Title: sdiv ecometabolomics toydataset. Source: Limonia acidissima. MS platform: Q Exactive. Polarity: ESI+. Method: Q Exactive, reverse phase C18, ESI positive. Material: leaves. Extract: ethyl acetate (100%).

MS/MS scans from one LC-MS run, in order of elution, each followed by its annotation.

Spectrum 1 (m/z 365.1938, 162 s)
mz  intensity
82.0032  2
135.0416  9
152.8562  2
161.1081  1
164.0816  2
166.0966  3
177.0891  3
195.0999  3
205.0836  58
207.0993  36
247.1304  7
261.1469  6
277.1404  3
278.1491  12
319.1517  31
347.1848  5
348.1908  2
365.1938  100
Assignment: C18H30NaO6+; most likely C18H30O6 as [M+Na]+. No structure assigned. Confidence 0.96.
Fragment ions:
- 135.0416: C6H8NaO2+
- 177.0891: C9H14NaO2+
- 195.0999: C9H16NaO3+
- 205.0836: C10H14NaO3+
- 207.0993: C10H16NaO3+
- 247.1304: C13H20NaO3+
- 261.1469: C14H22NaO3+
- 277.1404: C14H22NaO4+
- 319.1517: C16H24NaO5+
- 347.1848: C18H28NaO5+
- 365.1938: C18H30NaO6+ precursor

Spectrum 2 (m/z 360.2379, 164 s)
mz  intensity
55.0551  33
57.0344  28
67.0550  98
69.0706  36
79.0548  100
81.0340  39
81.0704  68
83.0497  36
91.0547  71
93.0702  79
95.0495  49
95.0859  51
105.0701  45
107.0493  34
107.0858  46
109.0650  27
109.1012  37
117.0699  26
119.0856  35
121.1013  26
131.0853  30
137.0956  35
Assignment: C18H34NO6+; most likely C18H30O6 as [M+NH4]+. No structure assigned. Confidence 0.97.
Fragment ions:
- 55.0551: C4H7+
- 57.0344: C3H5O+
- 67.0550: C5H7+
- 69.0706: C5H9+
- 79.0548: C6H7+
- 81.0340: C5H5O+
- 81.0704: C6H9+
- 83.0497: C5H7O+
- 91.0547: C7H7+
- 93.0702: C7H9+
- 95.0495: C6H7O+
- 95.0859: C7H11+
- 105.0701: C8H9+
- 107.0493: C7H7O+
- 107.0858: C8H11+
- 109.0650: C7H9O+
- 109.1012: C8H13+
- 117.0699: C9H9+
- 119.0856: C9H11+
- 121.1013: C9H13+
- 131.0853: C10H11+
- 137.0956: C9H13O+

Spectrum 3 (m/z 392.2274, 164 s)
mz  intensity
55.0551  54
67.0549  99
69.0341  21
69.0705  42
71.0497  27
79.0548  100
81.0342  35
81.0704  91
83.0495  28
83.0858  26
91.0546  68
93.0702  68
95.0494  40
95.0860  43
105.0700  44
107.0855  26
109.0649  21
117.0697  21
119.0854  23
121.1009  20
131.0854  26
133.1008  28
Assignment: C18H34NO8+; most likely C18H30O8 as [M+NH4]+. No structure assigned. Confidence 0.96.
Fragment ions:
- 55.0551: C4H7+
- 67.0549: C5H7+
- 69.0341: C4H5O+
- 69.0705: C5H9+
- 71.0497: C4H7O+
- 79.0548: C6H7+
- 81.0342: C5H5O+
- 81.0704: C6H9+
- 83.0495: C5H7O+
- 83.0858: C6H11+
- 91.0546: C7H7+
- 93.0702: C7H9+
- 95.0494: C6H7O+
- 95.0860: C7H11+
- 105.0700: C8H9+
- 107.0855: C8H11+
- 109.0649: C7H9O+
- 117.0697: C9H9+
- 119.0854: C9H11+
- 121.1009: C9H13+
- 131.0854: C10H11+
- 133.1008: C10H13+

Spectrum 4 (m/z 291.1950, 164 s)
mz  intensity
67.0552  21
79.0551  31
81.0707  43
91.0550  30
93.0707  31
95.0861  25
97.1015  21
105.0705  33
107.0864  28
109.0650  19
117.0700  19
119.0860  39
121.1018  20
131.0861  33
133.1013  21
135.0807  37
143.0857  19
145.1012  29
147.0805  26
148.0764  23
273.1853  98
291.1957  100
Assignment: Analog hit: FA 18:2;O3 | [M+H-2H2O]+ | delta -2.0157 | -H2. Ion formula C18H27O3+. The scaffold is a hypothesis.
Fragment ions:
- 67.0552: C5H7+
- 79.0551: C6H7+
- 81.0707: C6H9+
- 91.0550: C7H7+
- 93.0707: C7H9+
- 95.0861: C7H11+
- 97.1015: C7H13+
- 105.0705: C8H9+
- 107.0864: C8H11+
- 109.0650: C7H9O+
- 117.0700: C9H9+
- 119.0860: C9H11+
- 121.1018: C9H13+
- 131.0861: C10H11+
- 133.1013: C10H13+
- 135.0807: C9H11O+
- 143.0857: C11H11+
- 145.1012: C11H13+
- 147.0805: C10H11O+
- 273.1853: C18H25O2+
- 291.1957: C18H27O3+ precursor

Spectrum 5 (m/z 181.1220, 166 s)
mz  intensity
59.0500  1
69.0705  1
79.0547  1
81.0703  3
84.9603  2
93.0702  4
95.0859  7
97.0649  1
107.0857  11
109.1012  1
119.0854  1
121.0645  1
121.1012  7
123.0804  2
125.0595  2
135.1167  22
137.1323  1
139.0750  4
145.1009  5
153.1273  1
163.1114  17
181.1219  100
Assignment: [M+H]+, C11H16O2, CC1(C)CCCC2(C)OC(=O)C=C12, Dihydroactinidiolide [level 2].
Fragment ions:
- 59.0500: C3H7O+
- 69.0705: C5H9+
- 79.0547: C6H7+
- 81.0703: C6H9+
- 93.0702: C7H9+
- 95.0859: C7H11+
- 97.0649: C6H9O+
- 107.0857: C8H11+
- 109.1012: C8H13+
- 119.0854: C9H11+
- 121.0645: C8H9O+
- 121.1012: C9H13+
- 123.0804: C8H11O+
- 125.0595: C7H9O2+
- 135.1167: C10H15+
- 137.1323: C10H17+
- 139.0750: C8H11O2+
- 145.1009: C11H13+
- 153.1273: C10H17O+
- 163.1114: C11H15O+
- 181.1219: C11H17O2+ precursor

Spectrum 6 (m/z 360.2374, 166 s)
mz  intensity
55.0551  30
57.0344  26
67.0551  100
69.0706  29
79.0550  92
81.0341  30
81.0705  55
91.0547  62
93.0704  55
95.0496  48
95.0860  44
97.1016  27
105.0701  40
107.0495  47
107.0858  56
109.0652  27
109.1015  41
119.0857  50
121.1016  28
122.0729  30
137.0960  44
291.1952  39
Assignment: C18H34NO6+; most likely C18H30O6 as [M+NH4]+. No structure assigned. Confidence 0.97.
Fragment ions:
- 55.0551: C4H7+
- 57.0344: C3H5O+
- 67.0551: C5H7+
- 69.0706: C5H9+
- 79.0550: C6H7+
- 81.0341: C5H5O+
- 81.0705: C6H9+
- 91.0547: C7H7+
- 93.0704: C7H9+
- 95.0496: C6H7O+
- 95.0860: C7H11+
- 97.1016: C7H13+
- 105.0701: C8H9+
- 107.0495: C7H7O+
- 107.0858: C8H11+
- 109.0652: C7H9O+
- 109.1015: C8H13+
- 119.0857: C9H11+
- 121.1016: C9H13+
- 122.0729: C8H10O+•
- 137.0960: C9H13O+

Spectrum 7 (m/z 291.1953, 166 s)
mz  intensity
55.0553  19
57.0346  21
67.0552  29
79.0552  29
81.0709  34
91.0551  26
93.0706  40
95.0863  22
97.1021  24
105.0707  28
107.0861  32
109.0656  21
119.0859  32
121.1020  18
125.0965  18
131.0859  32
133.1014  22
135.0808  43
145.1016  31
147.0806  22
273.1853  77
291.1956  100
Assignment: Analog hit: FA 18:2;O3 | [M+H-2H2O]+ | delta -2.0157 | -H2. That gives C18H27O3+. The formula is firmer than the structure.
Fragment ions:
- 55.0553: C4H7+
- 67.0552: C5H7+
- 79.0552: C6H7+
- 81.0709: C6H9+
- 91.0551: C7H7+
- 93.0706: C7H9+
- 95.0863: C7H11+
- 97.1021: C7H13+
- 105.0707: C8H9+
- 107.0861: C8H11+
- 109.0656: C7H9O+
- 119.0859: C9H11+
- 121.1020: C9H13+
- 125.0965: C8H13O+
- 131.0859: C10H11+
- 133.1014: C10H13+
- 135.0808: C9H11O+
- 145.1016: C11H13+
- 147.0806: C10H11O+
- 273.1853: C18H25O2+
- 291.1956: C18H27O3+ precursor

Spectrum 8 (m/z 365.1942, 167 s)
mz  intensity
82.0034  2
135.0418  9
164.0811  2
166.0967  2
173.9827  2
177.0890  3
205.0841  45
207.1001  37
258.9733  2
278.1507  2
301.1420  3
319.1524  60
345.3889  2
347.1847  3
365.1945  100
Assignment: C18H30NaO6+; most likely C18H30O6 as [M+Na]+. No structure assigned. Confidence 0.96.
Fragment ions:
- 135.0418: C6H8NaO2+
- 177.0890: C9H14NaO2+
- 205.0841: C10H14NaO3+
- 207.1001: C10H16NaO3+
- 319.1524: C16H24NaO5+
- 347.1847: C18H28NaO5+
- 365.1945: C18H30NaO6+ precursor

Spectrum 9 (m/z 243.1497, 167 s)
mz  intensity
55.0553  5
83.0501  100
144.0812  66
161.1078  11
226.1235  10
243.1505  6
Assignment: C15H19N2O+; most likely C15H18N2O as [M+H]+. No structure assigned. Class: Indoles and derivatives. Confidence 1.00.
Ranked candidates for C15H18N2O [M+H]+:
- N-[2-(1H-indol-3-yl)ethyl]-3-methylbut-2-enamide, CC(C)=CC(=O)NCCc1c[nH]c2ccccc12: 0.44
- CC1CC1C(=O)NCCc1ccc2[nH]ccc2c1: 0.04
- none of these: 0.52
Fragment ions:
- 55.0553: C4H7+
- 83.0501: C5H7O+
- 144.0812: C10H10N+
- 161.1078: C10H13N2+
- 226.1235: C15H16NO+
- 243.1505: C15H19N2O+ precursor

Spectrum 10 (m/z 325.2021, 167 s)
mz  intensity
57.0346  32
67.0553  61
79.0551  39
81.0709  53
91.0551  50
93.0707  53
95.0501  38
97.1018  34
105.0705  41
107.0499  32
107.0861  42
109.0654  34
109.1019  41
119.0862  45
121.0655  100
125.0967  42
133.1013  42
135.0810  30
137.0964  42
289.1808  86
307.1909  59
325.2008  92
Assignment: Ion formula C18H29O5+; adduct and structure open. Confidence 1.00.
Fragment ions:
- 67.0553: C5H7+
- 79.0551: C6H7+
- 81.0709: C6H9+
- 91.0551: C7H7+
- 93.0707: C7H9+
- 95.0501: C6H7O+
- 97.1018: C7H13+
- 105.0705: C8H9+
- 107.0499: C7H7O+
- 107.0861: C8H11+
- 109.0654: C7H9O+
- 109.1019: C8H13+
- 119.0862: C9H11+
- 121.0655: C8H9O+
- 125.0967: C8H13O+
- 133.1013: C10H13+
- 135.0810: C9H11O+
- 137.0964: C9H13O+
- 289.1808: C18H25O3+
- 307.1909: C18H27O4+
- 325.2008: C18H29O5+ precursor

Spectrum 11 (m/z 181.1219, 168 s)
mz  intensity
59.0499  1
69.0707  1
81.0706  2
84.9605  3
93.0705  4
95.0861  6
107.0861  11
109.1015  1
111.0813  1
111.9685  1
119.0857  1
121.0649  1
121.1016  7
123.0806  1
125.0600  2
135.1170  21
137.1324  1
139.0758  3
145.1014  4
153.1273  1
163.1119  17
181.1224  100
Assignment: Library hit: Dihydroactinidiolide; C11H16O2; [M+H]+; CC1(C)CCCC2(C)OC(=O)C=C12.
Fragment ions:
- 59.0499: C3H7O+
- 69.0707: C5H9+
- 81.0706: C6H9+
- 93.0705: C7H9+
- 95.0861: C7H11+
- 107.0861: C8H11+
- 109.1015: C8H13+
- 119.0857: C9H11+
- 121.1016: C9H13+
- 123.0806: C8H11O+
- 125.0600: C7H9O2+
- 135.1170: C10H15+
- 137.1324: C10H17+
- 139.0758: C8H11O2+
- 145.1014: C11H13+
- 153.1273: C10H17O+
- 163.1119: C11H15O+
- 181.1224: C11H17O2+ precursor

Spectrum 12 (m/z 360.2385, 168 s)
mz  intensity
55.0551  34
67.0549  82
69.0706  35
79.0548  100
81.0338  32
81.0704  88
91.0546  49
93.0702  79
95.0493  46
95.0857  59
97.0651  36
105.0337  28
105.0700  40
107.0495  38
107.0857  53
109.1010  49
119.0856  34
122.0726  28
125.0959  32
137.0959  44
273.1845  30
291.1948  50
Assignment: C18H34NO6+; most likely C18H30O6 as [M+NH4]+. No structure assigned. Confidence 0.96.
Fragment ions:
- 55.0551: C4H7+
- 67.0549: C5H7+
- 69.0706: C5H9+
- 79.0548: C6H7+
- 81.0338: C5H5O+
- 81.0704: C6H9+
- 91.0546: C7H7+
- 93.0702: C7H9+
- 95.0493: C6H7O+
- 95.0857: C7H11+
- 97.0651: C6H9O+
- 105.0337: C7H5O+
- 105.0700: C8H9+
- 107.0495: C7H7O+
- 107.0857: C8H11+
- 109.1010: C8H13+
- 119.0856: C9H11+
- 122.0726: C8H10O+•
- 125.0959: C8H13O+
- 137.0959: C9H13O+

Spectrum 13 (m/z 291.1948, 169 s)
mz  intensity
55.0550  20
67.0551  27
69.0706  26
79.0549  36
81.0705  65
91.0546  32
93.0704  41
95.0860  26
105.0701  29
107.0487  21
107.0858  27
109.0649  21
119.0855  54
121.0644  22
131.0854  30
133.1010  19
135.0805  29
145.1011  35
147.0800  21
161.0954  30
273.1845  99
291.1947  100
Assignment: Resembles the [M+H-2H2O]+ spectrum of FA 18:2;O3 (m/z 293.2111); the precursor differs by -H2. Ion formula C18H27O3+. Treat the relationship as a lead only.
Fragment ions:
- 55.0550: C4H7+
- 67.0551: C5H7+
- 69.0706: C5H9+
- 79.0549: C6H7+
- 81.0705: C6H9+
- 91.0546: C7H7+
- 93.0704: C7H9+
- 95.0860: C7H11+
- 105.0701: C8H9+
- 107.0487: C7H7O+
- 107.0858: C8H11+
- 109.0649: C7H9O+
- 119.0855: C9H11+
- 121.0644: C8H9O+
- 131.0854: C10H11+
- 133.1010: C10H13+
- 135.0805: C9H11O+
- 145.1011: C11H13+
- 147.0800: C10H11O+
- 273.1845: C18H25O2+
- 291.1947: C18H27O3+ precursor

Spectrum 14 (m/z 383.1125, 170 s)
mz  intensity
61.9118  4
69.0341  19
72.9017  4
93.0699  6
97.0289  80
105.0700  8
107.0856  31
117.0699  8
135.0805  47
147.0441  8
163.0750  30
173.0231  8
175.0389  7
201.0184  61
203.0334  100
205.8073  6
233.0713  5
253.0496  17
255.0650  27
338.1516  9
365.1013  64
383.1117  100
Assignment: Ion formula C21H19O7+; adduct and structure open. Confidence 1.00.
Fragment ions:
- 69.0341: C4H5O+
- 93.0699: C7H9+
- 97.0289: C5H5O2+
- 105.0700: C8H9+
- 107.0856: C8H11+
- 117.0699: C9H9+
- 135.0805: C9H11O+
- 147.0441: C9H7O2+
- 163.0750: C10H11O2+
- 175.0389: C10H7O3+
- 203.0334: C11H7O4+
- 253.0496: C15H9O4+
- 255.0650: C15H11O4+
- 365.1013: C21H17O6+
- 383.1117: C21H19O7+ precursor

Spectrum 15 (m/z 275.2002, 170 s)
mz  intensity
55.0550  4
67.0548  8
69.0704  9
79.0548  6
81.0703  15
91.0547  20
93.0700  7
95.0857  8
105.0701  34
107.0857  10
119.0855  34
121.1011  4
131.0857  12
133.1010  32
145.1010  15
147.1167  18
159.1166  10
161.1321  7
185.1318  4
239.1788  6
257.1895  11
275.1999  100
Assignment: Ion formula C18H27O2+; adduct and structure open. Confidence 1.00.
Fragment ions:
- 55.0550: C4H7+
- 67.0548: C5H7+
- 69.0704: C5H9+
- 79.0548: C6H7+
- 81.0703: C6H9+
- 91.0547: C7H7+
- 93.0700: C7H9+
- 95.0857: C7H11+
- 105.0701: C8H9+
- 107.0857: C8H11+
- 119.0855: C9H11+
- 121.1011: C9H13+
- 131.0857: C10H11+
- 133.1010: C10H13+
- 145.1010: C11H13+
- 147.1167: C11H15+
- 159.1166: C12H15+
- 161.1321: C12H17+
- 185.1318: C14H17+
- 239.1788: C18H23+
- 257.1895: C18H25O+
- 275.1999: C18H27O2+ precursor

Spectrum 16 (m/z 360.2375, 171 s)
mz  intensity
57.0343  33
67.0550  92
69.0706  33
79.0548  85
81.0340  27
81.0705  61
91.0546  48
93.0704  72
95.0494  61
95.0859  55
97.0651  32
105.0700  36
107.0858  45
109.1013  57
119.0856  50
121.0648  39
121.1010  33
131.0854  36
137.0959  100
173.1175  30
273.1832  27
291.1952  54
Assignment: C18H34NO6+; most likely C18H30O6 as [M+NH4]+. No structure assigned. Confidence 0.96.
Fragment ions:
- 57.0343: C3H5O+
- 67.0550: C5H7+
- 69.0706: C5H9+
- 79.0548: C6H7+
- 81.0340: C5H5O+
- 81.0705: C6H9+
- 91.0546: C7H7+
- 93.0704: C7H9+
- 95.0494: C6H7O+
- 95.0859: C7H11+
- 97.0651: C6H9O+
- 105.0700: C8H9+
- 107.0858: C8H11+
- 109.1013: C8H13+
- 119.0856: C9H11+
- 121.0648: C8H9O+
- 121.1010: C9H13+
- 131.0854: C10H11+
- 137.0959: C9H13O+
- 173.1175: C9H17O3+

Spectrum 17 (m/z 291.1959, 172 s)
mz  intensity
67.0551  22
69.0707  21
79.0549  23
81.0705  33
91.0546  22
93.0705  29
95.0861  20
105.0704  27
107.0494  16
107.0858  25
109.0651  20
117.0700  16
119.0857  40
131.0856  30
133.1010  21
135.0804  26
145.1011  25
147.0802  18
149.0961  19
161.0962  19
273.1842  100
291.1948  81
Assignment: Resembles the [M+H-2H2O]+ spectrum of FA 18:2;O3 (m/z 293.2111); the precursor differs by -H2. That gives C18H27O3+. The formula is firmer than the structure. May be an in-source fragment of 12.
Fragment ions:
- 67.0551: C5H7+
- 69.0707: C5H9+
- 79.0549: C6H7+
- 81.0705: C6H9+
- 91.0546: C7H7+
- 93.0705: C7H9+
- 95.0861: C7H11+
- 105.0704: C8H9+
- 107.0494: C7H7O+
- 107.0858: C8H11+
- 109.0651: C7H9O+
- 117.0700: C9H9+
- 119.0857: C9H11+
- 131.0856: C10H11+
- 133.1010: C10H13+
- 135.0804: C9H11O+
- 145.1011: C11H13+
- 147.0802: C10H11O+
- 149.0961: C10H13O+
- 161.0962: C11H13O+
- 273.1842: C18H25O2+
- 291.1948: C18H27O3+ precursor

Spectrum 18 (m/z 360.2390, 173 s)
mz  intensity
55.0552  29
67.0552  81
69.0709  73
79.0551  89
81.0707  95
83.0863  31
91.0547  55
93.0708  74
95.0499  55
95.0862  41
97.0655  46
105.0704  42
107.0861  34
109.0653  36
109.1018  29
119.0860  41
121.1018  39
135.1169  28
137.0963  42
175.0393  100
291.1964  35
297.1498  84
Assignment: C18H34NO6+; most likely C18H30O6 as [M+NH4]+. No structure assigned. Confidence 0.95.
Fragment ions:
- 55.0552: C4H7+
- 67.0552: C5H7+
- 69.0709: C5H9+
- 79.0551: C6H7+
- 81.0707: C6H9+
- 83.0863: C6H11+
- 91.0547: C7H7+
- 93.0708: C7H9+
- 95.0499: C6H7O+
- 95.0862: C7H11+
- 97.0655: C6H9O+
- 105.0704: C8H9+
- 107.0861: C8H11+
- 109.0653: C7H9O+
- 109.1018: C8H13+
- 119.0860: C9H11+
- 121.1018: C9H13+
- 135.1169: C10H15+
- 137.0963: C9H13O+
- 175.0393: C10H7O3+

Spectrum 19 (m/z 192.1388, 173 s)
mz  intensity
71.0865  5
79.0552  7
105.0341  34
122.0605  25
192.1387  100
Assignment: C12H18NO+; most likely C12H17NO as [M+H]+. No structure assigned. Confidence 0.93.
Ranked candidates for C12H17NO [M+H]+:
- N-(2,2-dimethylpropyl)benzamide, CC(C)(C)CNC(=O)c1ccccc1: 0.30
- N-pentylbenzamide, CCCCCNC(=O)c1ccccc1: 0.17
- N-(3-methylbutyl)benzamide, CC(C)CCNC(=O)c1ccccc1: 0.16
- N-pentan-2-ylbenzamide, CCCC(C)NC(=O)c1ccccc1: 0.09
- none of these: 0.28
Fragment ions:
- 71.0865: C5H11+
- 79.0552: C6H7+
- 105.0341: C7H5O+
- 122.0605: C7H8NO+
- 192.1387: C12H18NO+ precursor

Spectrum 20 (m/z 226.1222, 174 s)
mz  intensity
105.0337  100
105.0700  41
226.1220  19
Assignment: Ion formula C15H16NO+; adduct and structure open. Confidence 1.00.
Fragment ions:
- 105.0337: C7H5O+
- 105.0700: C8H9+
- 226.1220: C15H16NO+ precursor

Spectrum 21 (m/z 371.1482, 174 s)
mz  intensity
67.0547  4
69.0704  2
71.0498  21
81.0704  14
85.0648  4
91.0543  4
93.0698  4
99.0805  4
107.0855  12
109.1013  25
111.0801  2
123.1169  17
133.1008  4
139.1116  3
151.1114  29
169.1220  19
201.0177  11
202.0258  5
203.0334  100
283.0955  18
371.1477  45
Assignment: Ion formula C21H23O6+; adduct and structure open. Class: Coumarins and derivatives. Confidence 1.00.
Fragment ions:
- 67.0547: C5H7+
- 71.0498: C4H7O+
- 81.0704: C6H9+
- 91.0543: C7H7+
- 99.0805: C6H11O+
- 107.0855: C8H11+
- 109.1013: C8H13+
- 123.1169: C9H15+
- 151.1114: C10H15O+
- 169.1220: C10H17O2+
- 203.0334: C11H7O4+
- 283.0955: C17H15O4+
- 371.1477: C21H23O6+ precursor

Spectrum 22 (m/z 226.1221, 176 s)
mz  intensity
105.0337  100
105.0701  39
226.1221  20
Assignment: Ion formula C15H16NO+; adduct and structure open. Class: Benzene and substituted derivatives. Confidence 1.00.
Fragment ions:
- 105.0337: C7H5O+
- 105.0701: C8H9+
- 226.1221: C15H16NO+ precursor

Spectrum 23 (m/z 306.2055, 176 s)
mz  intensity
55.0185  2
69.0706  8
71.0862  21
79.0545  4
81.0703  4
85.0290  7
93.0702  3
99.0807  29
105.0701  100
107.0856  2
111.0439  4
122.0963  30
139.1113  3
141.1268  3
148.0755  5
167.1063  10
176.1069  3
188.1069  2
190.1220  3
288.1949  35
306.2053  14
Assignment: Level 3: related to the [M+H]+ ion of 3-hydroxydecanoyl phenethylamine, CCCCCCCC(O)CC(=O)NCCc1ccccc1, with +O -H2 (+13.9793 Da). So [M+H]+ of C18H27NO3. Likely change: CH2 oxidized to a carbonyl. The scaffold is a hypothesis.
Fragment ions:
- 69.0706: C5H9+
- 71.0862: C5H11+
- 79.0545: C6H7+
- 81.0703: C6H9+
- 93.0702: C7H9+
- 99.0807: C6H11O+
- 105.0701: C8H9+
- 107.0856: C8H11+
- 111.0439: C6H7O2+
- 122.0963: C8H12N+
- 148.0755: C9H10NO+
- 167.1063: C10H15O2+
- 190.1220: C12H16NO+
- 288.1949: C18H26NO2+
- 306.2053: C18H28NO3+ precursor

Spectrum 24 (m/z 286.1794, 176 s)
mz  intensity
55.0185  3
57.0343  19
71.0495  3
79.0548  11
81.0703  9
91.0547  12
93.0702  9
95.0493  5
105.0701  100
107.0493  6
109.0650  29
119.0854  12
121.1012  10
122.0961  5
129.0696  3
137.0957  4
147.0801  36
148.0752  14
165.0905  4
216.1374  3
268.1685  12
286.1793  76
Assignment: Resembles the [M+H]+ spectrum of FA 9:2;O amide of phenethylamine (m/z 274.1802); the precursor differs by +C. Formula C18H23NO2, [M+H]+. The formula is firmer than the structure.
Fragment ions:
- 57.0343: C3H5O+
- 79.0548: C6H7+
- 81.0703: C6H9+
- 91.0547: C7H7+
- 93.0702: C7H9+
- 105.0701: C8H9+
- 109.0650: C7H9O+
- 119.0854: C9H11+
- 121.1012: C9H13+
- 122.0961: C8H12N+
- 137.0957: C9H13O+
- 147.0801: C10H11O+
- 148.0752: C9H10NO+
- 165.0905: C10H13O2+
- 286.1793: C18H24NO2+ precursor

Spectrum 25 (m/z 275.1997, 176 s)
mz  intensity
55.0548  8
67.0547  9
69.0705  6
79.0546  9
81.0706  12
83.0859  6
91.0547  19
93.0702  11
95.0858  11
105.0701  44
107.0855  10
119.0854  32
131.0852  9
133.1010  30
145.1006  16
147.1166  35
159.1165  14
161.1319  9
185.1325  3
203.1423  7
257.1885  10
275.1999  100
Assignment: Ion formula C18H27O2+; adduct and structure open. Confidence 1.00.
Fragment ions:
- 55.0548: C4H7+
- 67.0547: C5H7+
- 69.0705: C5H9+
- 79.0546: C6H7+
- 81.0706: C6H9+
- 83.0859: C6H11+
- 91.0547: C7H7+
- 93.0702: C7H9+
- 95.0858: C7H11+
- 105.0701: C8H9+
- 107.0855: C8H11+
- 119.0854: C9H11+
- 131.0852: C10H11+
- 133.1010: C10H13+
- 145.1006: C11H13+
- 147.1166: C11H15+
- 159.1165: C12H15+
- 161.1319: C12H17+
- 185.1325: C14H17+
- 203.1423: C14H19O+
- 275.1999: C18H27O2+ precursor
